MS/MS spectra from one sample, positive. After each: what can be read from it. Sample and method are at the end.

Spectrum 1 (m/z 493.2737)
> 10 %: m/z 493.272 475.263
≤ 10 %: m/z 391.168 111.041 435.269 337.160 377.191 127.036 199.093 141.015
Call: Likely formula C25H42O8 ([M+Na]+, ion C25H42NaO8+). Estimated probability 0.84. Observed at 564 s.
Fragment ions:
  m/z 493.272 C25H42NaO8+ (precursor)
  m/z 475.263 C25H40NaO7+ loss of H2O
  m/z 435.269 C23H40NaO6+ loss of C2H2O2
  m/z 377.191 C19H30NaO6+ loss of C6H12O2
  m/z 337.160 C16H26NaO6+ loss of C9H16O2
  m/z 199.093 C8H16NaO4+
  m/z 141.015 C4H6NaO4+
  m/z 127.036 C4H8NaO3+
  m/z 111.041 C4H8NaO2+

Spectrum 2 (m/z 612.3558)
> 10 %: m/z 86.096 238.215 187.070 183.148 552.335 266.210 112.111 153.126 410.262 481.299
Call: Likely formula C29H49N5O9 ([M+H]+, ion C29H50N5O9+). Class: Peptidomimetics. Estimated probability 1.00. Observed at 549 s.
Fragment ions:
  m/z 552.335 C27H46N5O7+ loss of C2H4O2
  m/z 481.299 C24H41N4O6+ loss of C5H9NO3
  m/z 410.262 C21H36N3O5+
  m/z 266.210 C16H28NO2+
  m/z 238.215 C15H28NO+
  m/z 187.070 C7H11N2O4+
  m/z 183.148 C10H19N2O+
  m/z 153.126 C10H17O+
  m/z 112.111 C7H14N+
  m/z 86.096 C5H12N+

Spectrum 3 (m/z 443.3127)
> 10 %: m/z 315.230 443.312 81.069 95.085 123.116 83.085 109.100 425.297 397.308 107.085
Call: Ion formula C28H43O4+; adduct and structure open. Estimated probability 0.93. Observed at 568 s.
Fragment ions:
  m/z 443.312 C28H43O4+ (precursor)
  m/z 397.308 C27H41O2+ loss of CH2O2
  m/z 315.230 C21H31O2+ loss of C7H12O2
  m/z 123.116 C9H15+
  m/z 109.100 C8H13+
  m/z 107.085 C8H11+
  m/z 95.085 C7H11+
  m/z 83.085 C6H11+
  m/z 81.069 C6H9+

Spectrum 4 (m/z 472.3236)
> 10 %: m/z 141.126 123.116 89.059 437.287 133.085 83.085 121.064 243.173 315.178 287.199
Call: Likely formula C25H42O7 ([M+NH4]+, ion C25H46NO7+). Estimated probability 1.00. Observed at 535 s.
Fragment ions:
  m/z 437.287 C25H41O6+ loss of H2O + NH3
  m/z 315.178 C16H27O6+ loss of C9H19NO
  m/z 243.173 C17H23O+
  m/z 141.126 C9H17O+
  m/z 123.116 C9H15+
  m/z 121.064 C8H9O+
  m/z 83.085 C6H11+

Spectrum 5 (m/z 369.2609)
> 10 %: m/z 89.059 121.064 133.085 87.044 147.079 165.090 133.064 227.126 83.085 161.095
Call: Likely formula C21H36O5 ([M+H]+, ion C21H37O5+). Estimated probability 1.00. Observed at 553 s.
Fragment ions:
  m/z 227.126 C12H19O4+ loss of C9H18O
  m/z 165.090 C10H13O2+
  m/z 161.095 C11H13O+
  m/z 147.079 C10H11O+
  m/z 133.064 C9H9O+
  m/z 121.064 C8H9O+
  m/z 87.044 C4H7O2+
  m/z 83.085 C6H11+

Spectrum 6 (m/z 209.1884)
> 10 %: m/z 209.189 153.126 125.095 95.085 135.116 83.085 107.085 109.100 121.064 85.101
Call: Ion formula C14H25O+; adduct and structure open. Estimated probability 1.00. Observed at 549 s.
Fragment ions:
  m/z 209.189 C14H25O+ (precursor)
  m/z 153.126 C10H17O+ loss of C4H8
  m/z 135.116 C10H15+ loss of C4H10O
  m/z 125.095 C8H13O+ loss of C6H12
  m/z 109.100 C8H13+ loss of C6H12O
  m/z 107.085 C8H11+ loss of C6H14O
  m/z 95.085 C7H11+ loss of C7H14O
  m/z 85.101 C6H13+ loss of C8H12O
  m/z 83.085 C6H11+ loss of C8H14O

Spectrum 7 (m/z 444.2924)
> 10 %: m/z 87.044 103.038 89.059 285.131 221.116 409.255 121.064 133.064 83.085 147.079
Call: Likely formula C23H38O7 ([M+NH4]+, ion C23H42NO7+). Estimated probability 0.88. Observed at 537 s.
Fragment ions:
  m/z 409.255 C23H37O6+ loss of H2O + NH3
  m/z 285.131 C14H21O6+ loss of C9H21NO
  m/z 221.116 C13H17O3+
  m/z 147.079 C10H11O+
  m/z 133.064 C9H9O+
  m/z 121.064 C8H9O+
  m/z 103.038 C4H7O3+
  m/z 89.059 C4H9O2+
  m/z 87.044 C4H7O2+
  m/z 83.085 C6H11+

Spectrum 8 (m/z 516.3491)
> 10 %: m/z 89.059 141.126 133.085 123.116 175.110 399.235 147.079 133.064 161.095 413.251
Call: Likely formula C27H46O8 ([M+NH4]+, ion C27H50NO8+). Estimated probability 0.97. Observed at 561 s.
Fragment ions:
  m/z 413.251 C22H37O7+ loss of C5H13NO
  m/z 399.235 C21H35O7+ loss of C6H15NO
  m/z 175.110 C12H15O+
  m/z 161.095 C11H13O+
  m/z 147.079 C10H11O+
  m/z 141.126 C9H17O+
  m/z 133.064 C9H9O+
  m/z 123.116 C9H15+

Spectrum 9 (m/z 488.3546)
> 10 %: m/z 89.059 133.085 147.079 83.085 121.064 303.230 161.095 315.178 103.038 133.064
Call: Likely formula C26H46O7 ([M+NH4]+, ion C26H50NO7+). Class: Phenol ethers. Estimated probability 0.99. Observed at 556 s.
Fragment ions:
  m/z 315.178 C16H27O6+ loss of C10H23NO
  m/z 161.095 C11H13O+
  m/z 147.079 C10H11O+
  m/z 133.064 C9H9O+
  m/z 121.064 C8H9O+
  m/z 103.038 C4H7O3+
  m/z 83.085 C6H11+

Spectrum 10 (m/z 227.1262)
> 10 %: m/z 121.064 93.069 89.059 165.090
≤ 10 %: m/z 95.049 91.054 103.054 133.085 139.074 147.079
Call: Tentative composition C12H19O4+. Estimated probability 0.82. Observed at 551 s.
Fragment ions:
  m/z 165.090 C10H13O2+ loss of C2H6O2
  m/z 121.064 C8H9O+ loss of C4H10O3
  m/z 103.054 C8H7+ loss of C4H12O4
  m/z 95.049 C6H7O+ loss of C6H12O3
  m/z 93.069 C7H9+ loss of C5H10O4
  m/z 91.054 C7H7+ loss of C5H12O4
  m/z 89.059 C4H9O2+ loss of C8H10O2

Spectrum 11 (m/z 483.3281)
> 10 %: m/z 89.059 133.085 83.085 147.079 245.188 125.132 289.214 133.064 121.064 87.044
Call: Ion formula C27H47O7+; adduct and structure open. Another ion of the same compound would help confirm this. Estimated probability 0.93. Observed at 555 s.
Fragment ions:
  m/z 289.214 C19H29O2+ loss of C8H18O5
  m/z 245.188 C17H25O+
  m/z 147.079 C10H11O+
  m/z 133.064 C9H9O+
  m/z 125.132 C9H17+
  m/z 121.064 C8H9O+
  m/z 87.044 C4H7O2+
  m/z 83.085 C6H11+

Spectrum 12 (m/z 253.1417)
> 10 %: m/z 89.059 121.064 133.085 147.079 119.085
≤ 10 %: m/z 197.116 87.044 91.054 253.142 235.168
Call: Ion formula C14H21O4+; adduct and structure open. Estimated probability 0.99. Observed at 557 s.
Fragment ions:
  m/z 253.142 C14H21O4+ (precursor)
  m/z 197.116 C11H17O3+ loss of C3H4O
  m/z 147.079 C10H11O+ loss of C4H10O3
  m/z 121.064 C8H9O+ loss of C6H12O3
  m/z 119.085 C9H11+ loss of C5H10O4
  m/z 91.054 C7H7+ loss of C7H14O4
  m/z 87.044 C4H7O2+ loss of C10H14O2

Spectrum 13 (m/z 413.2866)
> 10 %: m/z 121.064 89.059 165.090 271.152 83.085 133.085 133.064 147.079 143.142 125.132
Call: Likely formula C23H40O6 ([M+H]+, ion C23H41O6+). Estimated probability 1.00. Observed at 533 s.
Fragment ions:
  m/z 271.152 C14H23O5+ loss of C9H18O
  m/z 165.090 C10H13O2+
  m/z 147.079 C10H11O+
  m/z 143.142 C9H19O+
  m/z 133.064 C9H9O+
  m/z 125.132 C9H17+
  m/z 121.064 C8H9O+
  m/z 83.085 C6H11+

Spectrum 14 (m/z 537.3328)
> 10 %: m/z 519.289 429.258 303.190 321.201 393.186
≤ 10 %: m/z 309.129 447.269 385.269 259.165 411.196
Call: Not annotated. Observed at 566 s.

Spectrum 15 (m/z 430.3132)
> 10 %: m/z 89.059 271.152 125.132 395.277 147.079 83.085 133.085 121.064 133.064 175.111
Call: Likely formula C23H40O6 ([M+NH4]+, ion C23H44NO6+). Estimated probability 0.99. Observed at 554 s.
Fragment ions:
  m/z 395.277 C23H39O5+ loss of H2O + NH3
  m/z 271.152 C14H23O5+ loss of C9H21NO
  m/z 175.111 C12H15O+
  m/z 147.079 C10H11O+
  m/z 133.064 C9H9O+
  m/z 125.132 C9H17+
  m/z 121.064 C8H9O+
  m/z 83.085 C6H11+

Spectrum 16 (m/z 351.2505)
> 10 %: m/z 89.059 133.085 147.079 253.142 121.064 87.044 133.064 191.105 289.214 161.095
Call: Ion formula C21H35O4+; adduct and structure open. Estimated probability 1.00. Observed at 534 s.
Fragment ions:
  m/z 289.214 C19H29O2+ loss of C2H6O2
  m/z 253.142 C14H21O4+ loss of C7H14
  m/z 191.105 C12H15O2+ loss of C9H20O2
  m/z 161.095 C11H13O+ loss of C10H22O3
  m/z 147.079 C10H11O+
  m/z 133.064 C9H9O+
  m/z 121.064 C8H9O+
  m/z 87.044 C4H7O2+

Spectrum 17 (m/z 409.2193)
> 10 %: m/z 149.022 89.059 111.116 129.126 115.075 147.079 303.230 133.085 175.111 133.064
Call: Level 4: C22H32O7 | [M+H]+. Observed at 552 s.
Fragment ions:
  m/z 303.230 C20H31O2+ loss of C2H2O5
  m/z 175.111 C12H15O+
  m/z 149.022 C8H5O3+
  m/z 147.079 C10H11O+
  m/z 133.085 C6H13O3+
  m/z 133.064 C9H9O+
  m/z 129.126 C8H17O+
  m/z 115.075 C6H11O2+
  m/z 111.116 C8H15+
  m/z 89.059 C4H9O2+

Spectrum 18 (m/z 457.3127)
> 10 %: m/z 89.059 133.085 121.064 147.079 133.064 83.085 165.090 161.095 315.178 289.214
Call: Likely formula C25H44O7 ([M+H]+, ion C25H45O7+). Estimated probability 0.90. Observed at 535 s.
Fragment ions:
  m/z 315.178 C16H27O6+ loss of C9H18O
  m/z 165.090 C10H13O2+
  m/z 161.095 C11H13O+
  m/z 147.079 C10H11O+
  m/z 133.064 C9H9O+
  m/z 121.064 C8H9O+
  m/z 83.085 C6H11+

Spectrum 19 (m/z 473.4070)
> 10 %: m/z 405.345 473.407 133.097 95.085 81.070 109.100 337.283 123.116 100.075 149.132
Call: Ion formula C30H53N2O2+; adduct and structure open. Estimated probability 0.93. Observed at 569 s.
Fragment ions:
  m/z 473.407 C30H53N2O2+ (precursor)
  m/z 405.345 C25H45N2O2+ loss of C5H8
  m/z 337.283 C20H37N2O2+ loss of C10H16
  m/z 149.132 C11H17+
  m/z 133.097 C5H13N2O2+
  m/z 123.116 C9H15+
  m/z 109.100 C8H13+
  m/z 100.075 C5H10NO+
  m/z 95.085 C7H11+
  m/z 81.070 C6H9+

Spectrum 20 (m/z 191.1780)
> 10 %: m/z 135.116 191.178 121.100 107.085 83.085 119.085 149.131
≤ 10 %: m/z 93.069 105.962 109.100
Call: Ion formula C14H23+; adduct and structure open. Estimated probability 1.00. Observed at 550 s.
Fragment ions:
  m/z 191.178 C14H23+ (precursor)
  m/z 149.131 C11H17+ loss of C3H6
  m/z 135.116 C10H15+ loss of C4H8
  m/z 121.100 C9H13+ loss of C5H10
  m/z 119.085 C9H11+ loss of C5H12
  m/z 109.100 C8H13+ loss of C6H10
  m/z 107.085 C8H11+ loss of C6H12
  m/z 93.069 C7H9+ loss of C7H14
  m/z 83.085 C6H11+ loss of C8H12

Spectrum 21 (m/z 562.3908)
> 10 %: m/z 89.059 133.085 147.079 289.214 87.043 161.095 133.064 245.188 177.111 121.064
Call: Likely formula C29H52O9 ([M+NH4]+, ion C29H56NO9+). Estimated probability 0.99. Observed at 534 s.
Fragment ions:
  m/z 289.214 C19H29O2+
  m/z 245.188 C17H25O+
  m/z 177.111 C8H17O4+
  m/z 161.095 C11H13O+
  m/z 147.079 C10H11O+
  m/z 133.085 C6H13O3+
  m/z 133.064 C9H9O+
  m/z 121.064 C8H9O+
  m/z 89.059 C4H9O2+
  m/z 87.043 C4H7O2+

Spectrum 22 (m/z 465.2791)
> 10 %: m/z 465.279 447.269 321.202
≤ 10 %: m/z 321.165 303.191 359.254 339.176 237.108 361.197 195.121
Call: Likely formula C24H42O7 ([M+Na]+, ion C24H42NaO7+). Estimated probability 0.97. Observed at 563 s.
Fragment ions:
  m/z 465.279 C24H42NaO7+ (precursor)
  m/z 447.269 C24H40NaO6+ loss of H2O
  m/z 361.197 C19H30NaO5+ loss of C5H12O2
  m/z 359.254 C21H36NaO3+ loss of C3H6O4
  m/z 339.176 C16H28NaO6+ loss of C8H14O
  m/z 321.202 C17H30NaO4+ loss of C7H12O3
  m/z 321.165 C16H26NaO5+ loss of C8H16O2
  m/z 303.191 C17H28NaO3+ loss of C7H14O4
  m/z 237.108 C11H18NaO4+
  m/z 195.121 C8H19O5+

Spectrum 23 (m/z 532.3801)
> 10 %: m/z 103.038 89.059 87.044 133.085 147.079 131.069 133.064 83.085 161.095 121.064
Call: Likely formula C28H50O8 ([M+NH4]+, ion C28H54NO8+). Class: Phenol ethers. Estimated probability 0.98. Observed at 565 s.
Fragment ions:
  m/z 161.095 C11H13O+
  m/z 147.079 C10H11O+
  m/z 133.064 C9H9O+
  m/z 131.069 C6H11O3+
  m/z 121.064 C8H9O+
  m/z 103.038 C4H7O3+
  m/z 87.044 C4H7O2+
  m/z 83.085 C6H11+
Structure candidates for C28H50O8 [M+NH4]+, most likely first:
  CC(C)(C)CC(C)(C)c1ccc(OCCOCCOCCOCCOCCOCCOCCO)cc1 (0.16)
  not listed (0.84)

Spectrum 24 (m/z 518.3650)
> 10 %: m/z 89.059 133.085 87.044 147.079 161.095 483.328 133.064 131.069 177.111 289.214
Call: Likely formula C27H48O8 ([M+NH4]+, ion C27H52NO8+). Estimated probability 0.98. Observed at 568 s.
Fragment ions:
  m/z 483.328 C27H47O7+ loss of H2O + NH3
  m/z 161.095 C11H13O+
  m/z 147.079 C10H11O+
  m/z 133.064 C9H9O+
  m/z 131.069 C6H11O3+
  m/z 87.044 C4H7O2+

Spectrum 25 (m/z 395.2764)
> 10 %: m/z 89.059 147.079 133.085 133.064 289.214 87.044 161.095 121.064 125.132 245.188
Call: Ion formula C23H39O5+; adduct and structure open. Estimated probability 0.97. Observed at 540 s.
Fragment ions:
  m/z 289.214 C19H29O2+ loss of C4H10O3
  m/z 245.188 C17H25O+ loss of C6H14O4
  m/z 161.095 C11H13O+
  m/z 147.079 C10H11O+
  m/z 133.064 C9H9O+
  m/z 125.132 C9H17+
  m/z 121.064 C8H9O+
  m/z 87.044 C4H7O2+

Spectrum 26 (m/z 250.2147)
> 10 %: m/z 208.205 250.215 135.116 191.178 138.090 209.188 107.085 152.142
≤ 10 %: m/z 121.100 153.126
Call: Ion formula C16H28NO+; adduct and structure open. Estimated probability 0.99. Observed at 553 s.
Fragment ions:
  m/z 250.215 C16H28NO+ (precursor)
  m/z 209.188 C14H25O+ loss of C2H3N
  m/z 208.205 C14H26N+ loss of C2H2O
  m/z 191.178 C14H23+ loss of C2H5NO
  m/z 153.126 C10H17O+ loss of C6H11N
  m/z 152.142 C10H18N+ loss of C6H10O
  m/z 138.090 C8H12NO+ loss of C8H16
  m/z 135.116 C10H15+ loss of C6H13NO
  m/z 121.100 C9H13+ loss of C7H15NO
  m/z 107.085 C8H11+ loss of C8H17NO

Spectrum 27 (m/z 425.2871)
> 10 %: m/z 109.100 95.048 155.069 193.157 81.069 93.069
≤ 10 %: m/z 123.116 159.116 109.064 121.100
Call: Ion formula C24H41O6+; adduct and structure open. Estimated probability 1.00. Observed at 561 s.
Fragment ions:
  m/z 193.157 C13H21O+
  m/z 159.116 C12H15+
  m/z 155.069 C8H11O3+
  m/z 123.116 C9H15+
  m/z 121.100 C9H13+
  m/z 109.100 C8H13+
  m/z 109.064 C7H9O+
  m/z 95.048 C6H7O+
  m/z 93.069 C7H9+
  m/z 81.069 C6H9+

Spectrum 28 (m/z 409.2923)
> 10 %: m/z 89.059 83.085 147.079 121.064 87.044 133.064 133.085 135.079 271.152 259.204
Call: Ion formula C24H41O5+; adduct and structure open. Estimated probability 0.99. Observed at 573 s.
Fragment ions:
  m/z 271.152 C14H23O5+ loss of C10H18
  m/z 259.204 C18H27O+ loss of C6H14O4
  m/z 147.079 C10H11O+
  m/z 135.079 C9H11O+
  m/z 133.064 C9H9O+
  m/z 121.064 C8H9O+
  m/z 87.044 C4H7O2+
  m/z 83.085 C6H11+

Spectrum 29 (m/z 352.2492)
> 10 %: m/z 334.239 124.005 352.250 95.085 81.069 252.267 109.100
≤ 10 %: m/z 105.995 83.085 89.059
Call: Likely formula C17H37NO4S ([M+H]+, ion C17H38NO4S+). Estimated probability 0.97. Observed at 575 s.
Fragment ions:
  m/z 352.250 C17H38NO4S+ (precursor)
  m/z 334.239 C17H36NO3S+ loss of H2O
  m/z 252.267 C17H34N+ loss of H4O4S
  m/z 124.005 C2H6NO3S+
  m/z 109.100 C8H13+
  m/z 105.995 C2H4NO2S+
  m/z 95.085 C7H11+
  m/z 83.085 C6H11+
  m/z 81.069 C6H9+
Structure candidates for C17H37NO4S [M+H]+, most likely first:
  Capnine, CC(C)CCCCCCCCCCCC(O)C(N)CS(=O)(=O)O (0.30)
  CCCCCCCCCCCCCCC(O)C(N)CS(=O)(=O)O (in silico) (0.08)
  not listed (0.62)

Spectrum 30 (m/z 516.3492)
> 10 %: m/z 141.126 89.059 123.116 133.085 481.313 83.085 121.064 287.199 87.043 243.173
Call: Ion formula C27H50NO8+; adduct and structure open. Estimated probability 0.99. Observed at 536 s.
Fragment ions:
  m/z 481.313 C27H45O7+ loss of H2O + NH3
  m/z 243.173 C17H23O+
  m/z 141.126 C9H17O+
  m/z 123.116 C9H15+
  m/z 121.064 C8H9O+
  m/z 87.043 C4H7O2+
  m/z 83.085 C6H11+

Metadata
Source given for the study: environmental samples
Instrument: Q Exactive
Run details: bloom: 3; material: sea spray aerosol; setting: BEAST 2018 mesocosm experiment
Title: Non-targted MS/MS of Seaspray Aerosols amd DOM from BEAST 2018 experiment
Tags: DOM, Seaspray, Aerosol
